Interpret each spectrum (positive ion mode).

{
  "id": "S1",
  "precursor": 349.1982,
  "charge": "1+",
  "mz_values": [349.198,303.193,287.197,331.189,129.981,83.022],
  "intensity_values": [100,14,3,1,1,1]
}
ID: Fragments: 331.189 C18H28NaO4+, 303.193 C17H28NaO3+. Ion C18H30NaO5+, likely [M+Na]+ of C18H30O5; structure open. Collision energy 27.5.

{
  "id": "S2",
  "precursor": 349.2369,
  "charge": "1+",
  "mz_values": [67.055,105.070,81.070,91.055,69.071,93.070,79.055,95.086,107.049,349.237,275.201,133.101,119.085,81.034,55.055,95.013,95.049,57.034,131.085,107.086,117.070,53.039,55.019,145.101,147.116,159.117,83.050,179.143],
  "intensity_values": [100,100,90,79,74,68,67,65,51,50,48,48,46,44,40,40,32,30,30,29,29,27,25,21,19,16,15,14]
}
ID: Assigned ions: 105.070 C8H9+, 67.055 C5H7+. Ion formula C21H33O4+; adduct and structure open. Collision energy 27.5.
Candidates for C21H34O5 [M+H-H2O]+, with the chance of each: CCC=CCC1C(=O)C=CC1CCCCCCCC(=O)OCC(O)CO: 38% | none of these: 62%

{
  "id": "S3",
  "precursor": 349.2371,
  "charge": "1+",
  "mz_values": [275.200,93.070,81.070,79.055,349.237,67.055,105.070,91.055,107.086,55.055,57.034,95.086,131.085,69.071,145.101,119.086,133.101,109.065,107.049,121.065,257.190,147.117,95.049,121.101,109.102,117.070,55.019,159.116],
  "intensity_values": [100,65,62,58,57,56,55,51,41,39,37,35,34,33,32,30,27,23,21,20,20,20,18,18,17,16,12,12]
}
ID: Main product ions: 275.200 C18H27O2+, 105.070 C8H9+, 93.070 C7H9+, 81.070 C6H9+, 79.055 C6H7+, 67.055 C5H7+. Ion formula C21H33O4+; adduct and structure open. Collision energy 27.5.
Candidates for C21H34O5 [M+H-H2O]+, with the chance of each: CCC=CCC1C(=O)C=CC1CCCCCCCC(=O)OCC(O)CO: 38% | none of these: 62%

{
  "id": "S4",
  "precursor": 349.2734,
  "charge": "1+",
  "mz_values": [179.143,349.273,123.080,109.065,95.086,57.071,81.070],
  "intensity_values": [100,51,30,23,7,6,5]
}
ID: Assigned ions: 179.143 C12H19O+, 123.080 C8H11O+, 109.065 C7H9O+. Ion formula C22H37O3+; adduct and structure open. Class: Fatty Acyls. Collision energy 27.5.

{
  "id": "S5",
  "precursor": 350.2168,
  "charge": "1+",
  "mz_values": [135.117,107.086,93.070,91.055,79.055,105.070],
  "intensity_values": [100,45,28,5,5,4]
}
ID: Peaks explained: 135.117 C10H15+, 107.086 C8H11+, 105.070 C8H9+, 93.070 C7H9+, 91.055 C7H7+, 79.055 C6H7+. Ion C16H32NO7+, likely [M+NH4]+ of C16H28O7; structure open. Class: Prenol lipids. Collision energy 27.5.

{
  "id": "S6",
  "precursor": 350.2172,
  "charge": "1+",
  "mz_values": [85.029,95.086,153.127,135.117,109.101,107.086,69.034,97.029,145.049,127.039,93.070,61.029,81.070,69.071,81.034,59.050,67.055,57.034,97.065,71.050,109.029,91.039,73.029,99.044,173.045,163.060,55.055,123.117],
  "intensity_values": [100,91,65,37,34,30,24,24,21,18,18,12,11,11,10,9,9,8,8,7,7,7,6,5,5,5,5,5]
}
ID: Fragment formulas: 153.127 C10H17O+, 135.117 C10H15+, 109.101 C8H13+, 107.086 C8H11+, 95.086 C7H11+, 85.029 C4H5O2+. Ion C16H32NO7+, likely [M+NH4]+ of C16H28O7; structure open. Class: Prenol lipids. Collision energy 27.5.

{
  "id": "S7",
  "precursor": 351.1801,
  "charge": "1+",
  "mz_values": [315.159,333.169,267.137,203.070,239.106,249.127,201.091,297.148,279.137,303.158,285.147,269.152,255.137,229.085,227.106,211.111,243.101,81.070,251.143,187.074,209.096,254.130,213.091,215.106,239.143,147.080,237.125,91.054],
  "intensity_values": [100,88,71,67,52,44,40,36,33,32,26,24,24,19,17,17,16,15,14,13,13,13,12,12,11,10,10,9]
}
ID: Assigned ions: 333.169 C19H25O5+, 315.159 C19H23O4+, 267.137 C18H19O2+. Ion C19H27O6+, likely [M+H]+ of C19H26O6; structure open. Collision energy 27.5.

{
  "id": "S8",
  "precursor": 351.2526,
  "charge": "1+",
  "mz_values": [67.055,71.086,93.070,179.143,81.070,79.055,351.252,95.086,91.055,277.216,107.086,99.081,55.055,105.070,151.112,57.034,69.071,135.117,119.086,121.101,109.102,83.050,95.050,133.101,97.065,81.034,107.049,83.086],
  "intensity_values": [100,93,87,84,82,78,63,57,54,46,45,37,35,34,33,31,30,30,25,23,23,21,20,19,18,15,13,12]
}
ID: Ion formula C21H35O4+; adduct and structure open. Collision energy 27.5.

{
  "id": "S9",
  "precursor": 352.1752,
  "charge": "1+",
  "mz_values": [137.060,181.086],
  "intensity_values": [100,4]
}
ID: Assigned ions: 181.086 C10H13O3+, 137.060 C8H9O2+. Ion formula C18H26NO6+; adduct and structure open. Collision energy 27.5.

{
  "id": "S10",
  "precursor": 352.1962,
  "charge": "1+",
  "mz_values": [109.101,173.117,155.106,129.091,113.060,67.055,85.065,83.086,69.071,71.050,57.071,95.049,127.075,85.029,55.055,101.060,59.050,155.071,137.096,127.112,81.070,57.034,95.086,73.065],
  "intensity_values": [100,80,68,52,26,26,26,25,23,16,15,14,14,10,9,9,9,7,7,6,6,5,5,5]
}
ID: Ion C15H30NO8+, likely [M+NH4]+ of C15H26O8; structure open. Collision energy 27.5.

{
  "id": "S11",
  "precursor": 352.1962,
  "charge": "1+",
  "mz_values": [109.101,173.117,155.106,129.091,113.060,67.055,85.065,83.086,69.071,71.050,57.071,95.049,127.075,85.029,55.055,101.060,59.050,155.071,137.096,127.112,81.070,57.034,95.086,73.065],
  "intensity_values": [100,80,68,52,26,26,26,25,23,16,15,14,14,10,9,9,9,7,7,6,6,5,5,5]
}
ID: Peaks explained: 173.117 C9H17O3+, 155.106 C9H15O2+, 129.091 C7H13O2+, 113.060 C6H9O2+, 109.101 C8H13+, 67.055 C5H7+. Ion C15H30NO8+, likely [M+NH4]+ of C15H26O8; structure open. Collision energy 27.5.

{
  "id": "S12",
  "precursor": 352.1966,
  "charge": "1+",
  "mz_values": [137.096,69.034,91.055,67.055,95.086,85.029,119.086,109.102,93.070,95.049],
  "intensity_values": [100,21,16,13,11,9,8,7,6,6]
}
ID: Fragment formulas: 137.096 C9H13O+, 95.086 C7H11+, 91.055 C7H7+, 85.029 C4H5O2+, 69.034 C4H5O+, 67.055 C5H7+. Level 3: related to the [M+NH4]+ ion of 2-[(2E)-4-hydroxy-3,7-dimethylocta-2,6-dienoxy]-6-(hydroxymethyl)oxane-3,4,5-triol, CC(C)=CCC(O)C(C)=CCOC1OC(CO)C(O)C(O)C1O, with +O -CH2 (+1.9793 Da). Formula C15H26O8, [M+NH4]+. The formula is firmer than the structure. Collision energy 27.5.

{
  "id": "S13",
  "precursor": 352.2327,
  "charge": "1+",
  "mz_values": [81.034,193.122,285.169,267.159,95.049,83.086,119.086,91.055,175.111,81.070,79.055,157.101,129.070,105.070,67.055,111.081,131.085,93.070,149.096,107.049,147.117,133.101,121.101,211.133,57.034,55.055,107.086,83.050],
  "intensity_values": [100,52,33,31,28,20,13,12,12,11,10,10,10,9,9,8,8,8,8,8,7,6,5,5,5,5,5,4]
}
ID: Peaks explained: 285.169 C15H25O5+, 267.159 C15H23O4+, 193.122 C12H17O2+, 95.049 C6H7O+, 83.086 C6H11+, 81.034 C5H5O+. Ion C16H34NO7+, likely [M+NH4]+ of C16H30O7; structure open. Collision energy 27.5.

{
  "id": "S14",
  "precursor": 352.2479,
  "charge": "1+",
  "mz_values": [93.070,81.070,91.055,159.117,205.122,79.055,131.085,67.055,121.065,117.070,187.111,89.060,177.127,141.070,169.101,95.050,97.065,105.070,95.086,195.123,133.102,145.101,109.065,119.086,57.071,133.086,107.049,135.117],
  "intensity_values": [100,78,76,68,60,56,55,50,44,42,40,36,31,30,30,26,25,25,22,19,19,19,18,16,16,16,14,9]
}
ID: Peaks explained: 93.070 C7H9+, 81.070 C6H9+. Ion formula C20H34NO4+; adduct and structure open. Collision energy 27.5.

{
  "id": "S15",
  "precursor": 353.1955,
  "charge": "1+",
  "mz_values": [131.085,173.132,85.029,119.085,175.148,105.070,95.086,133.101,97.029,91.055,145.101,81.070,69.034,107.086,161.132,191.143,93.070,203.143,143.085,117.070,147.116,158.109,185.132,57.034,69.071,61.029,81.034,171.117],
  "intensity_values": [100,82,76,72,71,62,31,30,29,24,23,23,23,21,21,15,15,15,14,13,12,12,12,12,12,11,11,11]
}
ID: Peaks explained: 173.132 C13H17+, 131.085 C10H11+, 85.029 C4H5O2+. Ion formula C19H29O6+; adduct and structure open. Collision energy 27.5.

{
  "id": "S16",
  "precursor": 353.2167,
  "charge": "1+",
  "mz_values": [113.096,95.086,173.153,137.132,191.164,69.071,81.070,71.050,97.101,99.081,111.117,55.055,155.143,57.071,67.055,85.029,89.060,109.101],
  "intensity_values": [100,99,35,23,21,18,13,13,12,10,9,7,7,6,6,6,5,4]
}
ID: Assigned ions: 113.096 C7H13O+, 95.086 C7H11+. Ion C16H33O8+, likely [M+H]+ of C16H32O8; structure open. Class: Fatty Acyls. Collision energy 27.5.

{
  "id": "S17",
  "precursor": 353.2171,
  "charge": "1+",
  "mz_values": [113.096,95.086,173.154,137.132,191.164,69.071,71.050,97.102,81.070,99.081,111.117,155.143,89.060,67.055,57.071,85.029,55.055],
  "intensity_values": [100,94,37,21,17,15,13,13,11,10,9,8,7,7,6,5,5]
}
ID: Main product ions: 173.154 C10H21O2+, 137.132 C10H17+, 113.096 C7H13O+, 95.086 C7H11+. Ion C16H33O8+, likely [M+H]+ of C16H32O8; structure open. Class: Fatty Acyls. Collision energy 27.5.

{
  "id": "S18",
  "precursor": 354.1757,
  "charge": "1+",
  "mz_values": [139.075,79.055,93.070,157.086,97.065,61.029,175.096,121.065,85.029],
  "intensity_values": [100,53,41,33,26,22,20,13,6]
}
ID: Main product ions: 157.086 C8H13O3+, 139.075 C8H11O2+, 97.065 C6H9O+, 93.070 C7H9+, 79.055 C6H7+, 61.029 C2H5O2+. Ion C14H28NO9+, likely [M+NH4]+ of C14H24O9; structure open. Collision energy 27.5.

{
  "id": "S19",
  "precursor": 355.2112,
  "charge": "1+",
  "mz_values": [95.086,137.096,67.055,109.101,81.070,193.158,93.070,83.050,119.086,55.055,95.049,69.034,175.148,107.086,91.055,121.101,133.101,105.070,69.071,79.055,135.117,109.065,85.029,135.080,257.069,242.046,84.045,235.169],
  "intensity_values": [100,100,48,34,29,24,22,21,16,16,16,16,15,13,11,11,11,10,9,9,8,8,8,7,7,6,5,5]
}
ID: Main product ions: 137.096 C9H13O+, 95.086 C7H11+, 67.055 C5H7+. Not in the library, but it fragments like Megastigm-5-en-4-one 9-glucoside (CC1=C(CCC(C)OC2OC(CO)C(O)C(O)C2O)C(C)(C)CCC1=O) offset by -18.0106 = -H2O. Ion formula C19H31O6+. The scaffold is a hypothesis. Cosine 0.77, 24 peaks. Collision energy 27.5.

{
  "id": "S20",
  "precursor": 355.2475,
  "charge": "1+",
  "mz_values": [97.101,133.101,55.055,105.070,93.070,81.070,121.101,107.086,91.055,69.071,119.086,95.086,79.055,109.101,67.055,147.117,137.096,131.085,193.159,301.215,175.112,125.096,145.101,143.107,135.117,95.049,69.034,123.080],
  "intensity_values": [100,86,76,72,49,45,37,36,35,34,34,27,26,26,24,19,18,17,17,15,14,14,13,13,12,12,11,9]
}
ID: Assigned ions: 133.101 C10H13+, 105.070 C8H9+, 97.101 C7H13+, 55.055 C4H7+. Ion formula C20H35O5+; adduct and structure open. Class: Prenol lipids. Collision energy 27.5.

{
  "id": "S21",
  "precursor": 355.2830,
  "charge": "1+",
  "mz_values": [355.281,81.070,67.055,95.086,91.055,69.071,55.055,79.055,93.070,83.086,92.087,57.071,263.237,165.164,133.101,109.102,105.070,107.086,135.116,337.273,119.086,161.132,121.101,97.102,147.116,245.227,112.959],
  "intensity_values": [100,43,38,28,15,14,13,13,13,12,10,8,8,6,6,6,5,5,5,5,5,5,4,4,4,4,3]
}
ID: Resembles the [M+H]+ spectrum of Avocadyne Acetate (C#CCCCCCCCCCCCC(O)CC(O)COC(C)=O, m/z 327.2530); the precursor differs by +C2H4. Ion C21H39O4+, neutral C21H38O4. Probably C2H4 more (chain two carbons longer, or two methyls); the site is not known. Treat the relationship as a lead only. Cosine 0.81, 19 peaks. Collision energy 27.5.

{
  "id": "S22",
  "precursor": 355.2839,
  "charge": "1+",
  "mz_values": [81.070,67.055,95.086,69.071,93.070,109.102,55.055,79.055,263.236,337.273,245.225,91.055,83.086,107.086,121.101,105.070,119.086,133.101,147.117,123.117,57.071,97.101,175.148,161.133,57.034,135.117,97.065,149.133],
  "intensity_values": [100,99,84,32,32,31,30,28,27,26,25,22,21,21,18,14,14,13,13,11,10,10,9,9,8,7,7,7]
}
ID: Level 3: C21H38O4 | [M+H]+ | MG 18:2 or isomer. Compound class: monoacylglycerol. Collision energy 27.5.

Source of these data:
Study organism: Cycas revoluta
Acquired on: Q Exactive
Project: Reference metabolome of Cycas revoluta, several tissues, redundant spectra removed
